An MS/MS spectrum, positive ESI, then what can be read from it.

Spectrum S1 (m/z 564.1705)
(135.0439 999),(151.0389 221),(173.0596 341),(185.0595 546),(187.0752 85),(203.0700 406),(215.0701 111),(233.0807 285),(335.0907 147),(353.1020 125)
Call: Ion C26H30NO13+, likely [M+NH4]+ of C26H26O13; structure open. Estimated probability 0.99. RT 4.1 min.
Structure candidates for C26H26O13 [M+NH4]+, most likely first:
- 0.11 O=C(O)C1OC(Oc2cc3c(cc2C2OCC4C(c5ccc6c(c5)OCO6)OCC24)OCO3)C(O)C(O)C1O (in silico)
- 0.06 O=C(O)C1OC(Oc2c(C3OCC4C(c5ccc6c(c5)OCO6)OCC34)ccc3c2OCO3)C(O)C(O)C1O (in silico)
- 0.03 O=C(O)C1OC(Oc2cc(C3OCC4C(c5ccc6c(c5)OCO6)OCC34)cc3c2OCO3)C(O)C(O)C1O (in silico)
- 0.80 not listed
Annotated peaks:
- m/z 135.0439 C8H7O2+
- m/z 151.0389 C8H7O3+
- m/z 173.0596 C11H9O2+
- m/z 185.0595 C12H9O2+
- m/z 187.0752 C12H11O2+
- m/z 203.0700 C12H11O3+
- m/z 215.0701 C13H11O3+
- m/z 233.0807 C13H13O4+
- m/z 335.0907 C20H15O5+
- m/z 353.1020 C20H17O6+

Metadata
Source: Homo sapiens
MS platform: Q Exactive
Sample: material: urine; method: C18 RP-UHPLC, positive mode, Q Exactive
Dataset: IIN - Seed Urine Data
